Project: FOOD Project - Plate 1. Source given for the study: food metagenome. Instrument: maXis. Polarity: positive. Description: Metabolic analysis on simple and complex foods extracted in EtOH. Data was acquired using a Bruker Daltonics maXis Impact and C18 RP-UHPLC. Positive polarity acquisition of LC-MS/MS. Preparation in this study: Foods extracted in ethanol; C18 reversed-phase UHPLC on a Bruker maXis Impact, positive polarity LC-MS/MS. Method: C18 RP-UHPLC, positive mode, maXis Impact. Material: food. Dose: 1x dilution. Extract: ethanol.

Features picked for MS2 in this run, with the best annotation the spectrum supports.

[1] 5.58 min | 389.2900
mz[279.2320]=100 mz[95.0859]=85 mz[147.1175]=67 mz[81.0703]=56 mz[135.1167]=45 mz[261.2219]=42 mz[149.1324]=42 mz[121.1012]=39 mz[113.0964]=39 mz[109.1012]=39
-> C21H41O6+; most likely C21H40O6 as [M+H]+. No structure assigned.
Annotated peaks: 81.0703 C6H9+ | 95.0859 C7H11+ | 109.1012 C8H13+ | 113.0964 C7H13O+ | 121.1012 C9H13+ | 135.1167 C10H15+ | 147.1175 C11H15+ | 149.1324 C11H17+ | 261.2219 C18H29O+ | 279.2320 C18H31O2+

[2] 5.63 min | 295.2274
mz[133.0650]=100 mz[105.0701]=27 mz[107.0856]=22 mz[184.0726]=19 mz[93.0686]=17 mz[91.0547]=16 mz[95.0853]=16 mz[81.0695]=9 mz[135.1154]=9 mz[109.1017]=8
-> The ion is C18H31O3+.
Annotated peaks: 81.0695 C6H9+ | 91.0547 C7H7+ | 95.0853 C7H11+ | 105.0701 C8H9+ | 107.0856 C8H11+ | 109.1017 C8H13+ | 133.0650 C9H9O+

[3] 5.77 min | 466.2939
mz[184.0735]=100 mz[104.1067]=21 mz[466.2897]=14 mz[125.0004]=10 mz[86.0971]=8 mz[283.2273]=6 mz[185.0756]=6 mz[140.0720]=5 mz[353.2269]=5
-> [M+H]+ of LPC 14:1, C22H44NO7P (rule-based lipid annotation).
Annotated peaks: 86.0971 C5H12N+ | 104.1067 C5H14NO+ | 125.0004 C2H6O4P+ | 283.2273 C17H31O3+ | 466.2897 C22H45NO7P+ (precursor)

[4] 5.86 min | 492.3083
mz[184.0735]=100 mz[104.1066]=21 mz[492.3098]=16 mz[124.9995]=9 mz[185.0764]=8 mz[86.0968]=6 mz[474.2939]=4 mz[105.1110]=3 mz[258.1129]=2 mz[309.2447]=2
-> lysophosphatidylcholine; LPC 16:2; C24H46NO7P; [M+H]+.
Annotated peaks: 86.0968 C5H12N+ | 104.1066 C5H14NO+ | 124.9995 C2H6O4P+ | 492.3098 C24H47NO7P+ (precursor)

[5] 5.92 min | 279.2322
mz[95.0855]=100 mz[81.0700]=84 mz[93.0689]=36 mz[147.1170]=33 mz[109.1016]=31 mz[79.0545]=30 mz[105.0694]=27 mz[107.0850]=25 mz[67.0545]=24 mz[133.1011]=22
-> The ion is C18H31O2+.
Annotated peaks: 67.0545 C5H7+ | 79.0545 C6H7+ | 81.0700 C6H9+ | 95.0855 C7H11+ | 105.0694 C8H9+ | 107.0850 C8H11+ | 109.1016 C8H13+ | 133.1011 C10H13+ | 147.1170 C11H15+

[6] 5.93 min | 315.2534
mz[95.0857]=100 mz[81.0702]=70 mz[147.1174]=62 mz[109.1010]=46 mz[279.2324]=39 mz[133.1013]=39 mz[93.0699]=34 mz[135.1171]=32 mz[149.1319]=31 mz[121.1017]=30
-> C18H35O4+; most likely C18H34O4 as [M+H]+. No structure assigned.
Annotated peaks: 81.0702 C6H9+ | 93.0699 C7H9+ | 95.0857 C7H11+ | 109.1010 C8H13+ | 121.1017 C9H13+ | 133.1013 C10H13+ | 135.1171 C10H15+ | 147.1174 C11H15+ | 149.1319 C11H17+ | 279.2324 C18H31O2+ (loss of 2 H2O)
Possible structures for C18H34O4 [M+H]+ (probability): 18-hydroxy-(9,10)-epoxy-octadecanoate, O=C(O)CCCCCCCC1OC1CCCCCCCCO: 0.11 | something else: 0.89

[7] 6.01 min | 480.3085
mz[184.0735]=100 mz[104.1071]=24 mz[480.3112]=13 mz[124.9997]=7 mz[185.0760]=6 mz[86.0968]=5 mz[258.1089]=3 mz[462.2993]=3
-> Fragments are those of a lysophosphatidylcholine. Mass fits LPC 15:1, C23H46NO7P, as [M+H]+. The chain is known only by its carbons and double bonds.
Annotated peaks: 86.0968 C5H12N+ | 104.1071 C5H14NO+ | 124.9997 C2H6O4P+ | 480.3112 C23H47NO7P+ (precursor)

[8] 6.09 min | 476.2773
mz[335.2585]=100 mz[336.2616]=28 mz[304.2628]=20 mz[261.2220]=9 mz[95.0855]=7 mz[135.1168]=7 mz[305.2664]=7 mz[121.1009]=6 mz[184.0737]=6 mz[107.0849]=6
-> The ion is C23H43NO7P+. Likely class: Glycerophospholipids.
Annotated peaks: 95.0855 C7H11+ | 107.0849 C8H11+ | 121.1009 C9H13+ | 135.1168 C10H15+ | 261.2220 C18H29O+ | 304.2628 C20H34NO+ | 335.2585 C21H35O3+

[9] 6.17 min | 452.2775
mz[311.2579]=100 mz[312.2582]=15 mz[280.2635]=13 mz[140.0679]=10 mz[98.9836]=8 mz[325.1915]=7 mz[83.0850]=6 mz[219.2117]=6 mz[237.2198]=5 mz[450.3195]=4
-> Level 3: LPE 16:1 | C21H42NO7P | [M+H]+.
Annotated peaks: 83.0850 C6H11+ | 98.9836 H4O4P+ | 219.2117 C16H27+ | 280.2635 C18H34NO+ | 311.2579 C19H35O3+

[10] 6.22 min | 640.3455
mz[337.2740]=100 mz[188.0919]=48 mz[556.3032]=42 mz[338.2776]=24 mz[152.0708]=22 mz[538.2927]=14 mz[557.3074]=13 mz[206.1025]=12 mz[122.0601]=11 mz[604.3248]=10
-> C29H55NO12P+; most likely C29H54NO12P as [M+H]+. No structure assigned.
Annotated peaks: 122.0601 C7H8NO+ | 152.0708 C8H10NO2+ | 188.0919 C8H14NO4+ | 206.1025 C8H16NO5+ | 337.2740 C21H37O3+ | 538.2927 C28H45NO7P+ | 556.3032 C28H47NO8P+ (loss of CH8O4) | 604.3248 C29H51NO10P+ (loss of 2 H2O)
Possible structures for C29H54NO12P [M+H]+ (probability): CCCCCC=CCC=CCCCCCCCC(=O)OCC(O)COP(=O)(O)OCCNCC1(O)OCC(O)C(O)C1O: 0.44 | CCCCCC=CCC=CCCCCCCCC(=O)OC(CO)COP(=O)(O)OCCNCC1(O)OCC(O)C(O)C1O: 0.27 | Hexosyl LPE 18:2, CCCCCC=CCC=CCCCCCCCC(=O)OC(CO)COP(=O)(O)OCCNC1OC(CO)C(O)C(O)C1O: 0.06 | something else: 0.23

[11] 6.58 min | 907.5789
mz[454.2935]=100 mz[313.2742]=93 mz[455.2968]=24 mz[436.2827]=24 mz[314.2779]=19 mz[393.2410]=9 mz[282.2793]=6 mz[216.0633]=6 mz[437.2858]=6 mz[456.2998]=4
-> The ion is C42H89N2O14P2+.
Annotated peaks: 216.0633 C5H15NO6P+ | 282.2793 C18H36NO+ | 313.2742 C19H37O3+ | 393.2410 C19H38O6P+ | 436.2827 C21H43NO6P+ | 454.2935 C21H45NO7P+

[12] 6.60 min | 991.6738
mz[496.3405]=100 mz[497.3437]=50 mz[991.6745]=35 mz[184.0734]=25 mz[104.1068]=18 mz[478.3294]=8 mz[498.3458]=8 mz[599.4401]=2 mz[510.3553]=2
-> The ion is C48H101N2O14P2+. Likely class: Glycerophospholipids.
Annotated peaks: 104.1068 C5H14NO+ | 478.3294 C24H49NO6P+ | 991.6745 C48H101N2O14P2+ (precursor)

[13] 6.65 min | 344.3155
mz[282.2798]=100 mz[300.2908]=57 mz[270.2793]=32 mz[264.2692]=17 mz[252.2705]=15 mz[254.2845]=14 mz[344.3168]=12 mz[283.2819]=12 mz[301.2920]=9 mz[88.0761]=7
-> C20H42NO3+; most likely C20H41NO3 as [M+H]+. No structure assigned.
Annotated peaks: 88.0761 C4H10NO+ | 254.2845 C17H36N+ (loss of C3H6O3) | 264.2692 C18H34N+ (loss of C2H8O3) | 270.2793 C17H36NO+ (loss of C3H6O2) | 282.2798 C18H36NO+ (loss of C2H6O2) | 300.2908 C18H38NO2+ (loss of C2H4O) | 344.3168 C20H42NO3+ (precursor)

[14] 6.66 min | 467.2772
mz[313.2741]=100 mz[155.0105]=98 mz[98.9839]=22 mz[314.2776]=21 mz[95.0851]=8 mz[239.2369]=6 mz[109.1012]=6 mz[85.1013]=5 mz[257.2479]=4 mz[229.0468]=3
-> The ion is C22H44O8P+.
Annotated peaks: 85.1013 C6H13+ | 95.0851 C7H11+ | 98.9839 H4O4P+ | 109.1012 C8H13+ | 155.0105 C3H8O5P+ | 239.2369 C16H31O+ | 313.2741 C19H37O3+

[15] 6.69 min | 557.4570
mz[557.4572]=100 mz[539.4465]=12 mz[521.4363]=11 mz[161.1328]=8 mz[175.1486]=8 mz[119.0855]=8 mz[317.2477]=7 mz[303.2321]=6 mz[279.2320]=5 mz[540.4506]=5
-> Ion formula probably C36H61O4+.
Annotated peaks: 119.0855 C9H11+ | 161.1328 C12H17+ | 175.1486 C13H19+ | 279.2320 C18H31O2+ | 303.2321 C20H31O2+ | 317.2477 C21H33O2+ | 521.4363 C36H57O2+ (loss of 2 H2O) | 539.4465 C36H59O3+ (loss of H2O) | 557.4572 C36H61O4+ (precursor)

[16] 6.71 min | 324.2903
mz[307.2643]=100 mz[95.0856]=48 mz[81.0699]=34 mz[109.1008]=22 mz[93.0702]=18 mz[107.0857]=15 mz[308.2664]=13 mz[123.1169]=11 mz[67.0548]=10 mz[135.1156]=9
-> The ion is C20H38NO2+.
Annotated peaks: 67.0548 C5H7+ | 81.0699 C6H9+ | 93.0702 C7H9+ | 95.0856 C7H11+ | 107.0857 C8H11+ | 109.1008 C8H13+ | 123.1169 C9H15+ | 307.2643 C20H35O2+ (loss of NH3)

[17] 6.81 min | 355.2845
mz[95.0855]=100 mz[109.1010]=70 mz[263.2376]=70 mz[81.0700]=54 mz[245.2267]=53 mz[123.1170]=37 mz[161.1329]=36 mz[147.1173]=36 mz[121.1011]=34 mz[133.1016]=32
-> The ion is C21H39O4+. May be an in-source fragment.
Annotated peaks: 81.0700 C6H9+ | 95.0855 C7H11+ | 109.1010 C8H13+ | 121.1011 C9H13+ | 123.1170 C9H15+ | 133.1016 C10H13+ | 147.1173 C11H15+ | 161.1329 C12H17+ | 245.2267 C18H29+ | 263.2376 C18H31O+ (loss of C3H8O3)

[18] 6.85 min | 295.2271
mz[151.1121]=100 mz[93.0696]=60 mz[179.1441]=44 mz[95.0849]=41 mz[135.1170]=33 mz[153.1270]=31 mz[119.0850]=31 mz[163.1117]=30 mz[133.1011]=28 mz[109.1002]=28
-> The ion is C18H31O3+.
Annotated peaks: 93.0696 C7H9+ | 95.0849 C7H11+ | 119.0850 C9H11+ | 133.1011 C10H13+ | 135.1170 C10H15+ | 151.1121 C10H15O+ | 153.1270 C10H17O+ | 163.1117 C11H15O+ | 179.1441 C12H19O+

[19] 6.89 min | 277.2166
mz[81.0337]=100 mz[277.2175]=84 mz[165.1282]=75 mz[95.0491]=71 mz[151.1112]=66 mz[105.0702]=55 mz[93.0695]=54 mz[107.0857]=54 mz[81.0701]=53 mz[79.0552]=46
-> The ion is C18H29O2+.
Annotated peaks: 79.0552 C6H7+ | 81.0337 C5H5O+ | 81.0701 C6H9+ | 93.0695 C7H9+ | 95.0491 C6H7O+ | 105.0702 C8H9+ | 107.0857 C8H11+ | 151.1112 C10H15O+ | 165.1282 C11H17O+ | 277.2175 C18H29O2+ (precursor)

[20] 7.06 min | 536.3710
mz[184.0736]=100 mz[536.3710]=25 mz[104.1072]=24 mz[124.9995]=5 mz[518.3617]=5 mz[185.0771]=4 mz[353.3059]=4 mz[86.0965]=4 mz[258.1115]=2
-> Level 3: LPC 19:1 | C27H54NO7P | [M+H]+.
Annotated peaks: 104.1072 C5H14NO+ | 124.9995 C2H6O4P+ | 518.3617 C27H53NO6P+ (loss of H2O) | 536.3710 C27H55NO7P+ (precursor)

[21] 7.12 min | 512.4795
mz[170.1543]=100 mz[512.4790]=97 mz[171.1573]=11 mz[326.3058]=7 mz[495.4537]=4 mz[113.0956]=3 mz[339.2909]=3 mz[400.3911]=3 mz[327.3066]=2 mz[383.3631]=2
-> Ion formula probably C30H62N3O3+.
Annotated peaks: 170.1543 C10H20NO+ | 326.3058 C20H40NO2+ | 512.4790 C30H62N3O3+ (precursor)

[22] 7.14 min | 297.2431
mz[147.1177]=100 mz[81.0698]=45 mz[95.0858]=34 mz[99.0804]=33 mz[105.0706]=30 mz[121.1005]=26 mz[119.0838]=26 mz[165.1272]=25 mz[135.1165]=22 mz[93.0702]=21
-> The ion is C18H33O3+.
Annotated peaks: 81.0698 C6H9+ | 93.0702 C7H9+ | 95.0858 C7H11+ | 99.0804 C6H11O+ | 105.0706 C8H9+ | 121.1005 C9H13+ | 135.1165 C10H15+ | 147.1177 C11H15+ | 165.1272 C11H17O+

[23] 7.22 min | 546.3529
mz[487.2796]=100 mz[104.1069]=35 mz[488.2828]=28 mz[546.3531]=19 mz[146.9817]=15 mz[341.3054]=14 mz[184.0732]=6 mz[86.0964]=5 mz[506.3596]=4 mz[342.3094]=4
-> C26H54NO7P, seen as [M+Na]+: LPC 18:0.
Annotated peaks: 86.0964 C5H12N+ | 104.1069 C5H14NO+ | 146.9817 C2H5NaO4P+ | 341.3054 C21H41O3+ | 487.2796 C23H45NaO7P+ (loss of C3H9N)

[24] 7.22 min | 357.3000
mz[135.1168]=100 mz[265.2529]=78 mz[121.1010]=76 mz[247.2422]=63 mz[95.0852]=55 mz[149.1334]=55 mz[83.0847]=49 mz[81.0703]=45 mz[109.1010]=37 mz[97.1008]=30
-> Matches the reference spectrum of MG 18:1: C21H40O4, ion [M+H]+.
Annotated peaks: 81.0703 C6H9+ | 83.0847 C6H11+ | 95.0852 C7H11+ | 97.1008 C7H13+ | 109.1010 C8H13+ | 121.1010 C9H13+ | 135.1168 C10H15+ | 149.1334 C11H17+ | 247.2422 C18H31+ | 265.2529 C18H33O+ (loss of C3H8O3)

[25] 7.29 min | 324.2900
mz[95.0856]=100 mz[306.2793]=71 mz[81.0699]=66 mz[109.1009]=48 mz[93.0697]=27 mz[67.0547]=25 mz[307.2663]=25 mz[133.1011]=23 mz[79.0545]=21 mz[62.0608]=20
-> The ion is C20H38NO2+.
Annotated peaks: 62.0608 C2H8NO+ | 67.0547 C5H7+ | 79.0545 C6H7+ | 81.0699 C6H9+ | 93.0697 C7H9+ | 95.0856 C7H11+ | 109.1009 C8H13+ | 133.1011 C10H13+ | 306.2793 C20H36NO+ (loss of H2O)

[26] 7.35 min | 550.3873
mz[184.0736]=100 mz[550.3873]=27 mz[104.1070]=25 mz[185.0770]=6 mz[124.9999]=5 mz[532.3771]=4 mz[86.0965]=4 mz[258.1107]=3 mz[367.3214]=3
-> Level 3: LPC 20:1 | C28H56NO7P | [M+H]+.
Annotated peaks: 104.1070 C5H14NO+ | 124.9999 C2H6O4P+ | 532.3771 C28H55NO6P+ (loss of H2O) | 550.3873 C28H57NO7P+ (precursor)

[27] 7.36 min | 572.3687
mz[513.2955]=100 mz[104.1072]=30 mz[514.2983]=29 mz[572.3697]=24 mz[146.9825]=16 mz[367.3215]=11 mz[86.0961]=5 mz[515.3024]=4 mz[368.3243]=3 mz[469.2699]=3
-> C28H56NNaO7P+; most likely C28H56NO7P as [M+Na]+. No structure assigned.
Annotated peaks: 86.0961 C5H12N+ | 104.1072 C5H14NO+ | 146.9825 C2H5NaO4P+ | 367.3215 C23H43O3+ | 513.2955 C25H47NaO7P+ (loss of C3H9N) | 572.3697 C28H56NNaO7P+ (precursor)

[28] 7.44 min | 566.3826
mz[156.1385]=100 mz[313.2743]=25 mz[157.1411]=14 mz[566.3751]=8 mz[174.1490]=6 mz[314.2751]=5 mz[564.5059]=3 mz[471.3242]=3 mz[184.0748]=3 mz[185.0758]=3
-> The ion is C28H57NO8P+.
Annotated peaks: 156.1385 C9H18NO+ | 174.1490 C9H20NO2+ | 313.2743 C19H37O3+

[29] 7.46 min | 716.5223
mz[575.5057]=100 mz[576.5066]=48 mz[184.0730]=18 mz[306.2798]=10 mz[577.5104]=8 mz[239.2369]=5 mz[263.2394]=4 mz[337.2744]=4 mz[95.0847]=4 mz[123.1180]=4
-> The ion is C39H75NO8P+.
Annotated peaks: 95.0847 C7H11+ | 239.2369 C16H31O+ | 306.2798 C20H36NO+ | 337.2744 C21H37O3+ | 575.5057 C37H67O4+

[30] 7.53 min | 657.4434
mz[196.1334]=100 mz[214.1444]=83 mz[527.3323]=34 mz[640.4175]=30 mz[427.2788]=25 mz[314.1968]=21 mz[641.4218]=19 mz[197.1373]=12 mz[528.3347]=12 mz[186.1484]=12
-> [M+NH4]+, C33H57N3O9, CC(C)C1OC(=O)C(C(C)C)N(C)C(=O)C(C(C)C)OC(=O)C(C(C)C)N(C)C(=O)C(C(C)C)OC(=O)C(C(C)C)N(C)C1=O, Enniatin B [level 2].
Annotated peaks: 186.1484 C10H20NO2+ | 196.1334 C11H18NO2+ | 214.1444 C11H20NO3+ | 314.1968 C16H28NO5+ | 427.2788 C22H39N2O6+ | 527.3323 C27H47N2O8+ | 640.4175 C33H58N3O9+ (loss of NH3)
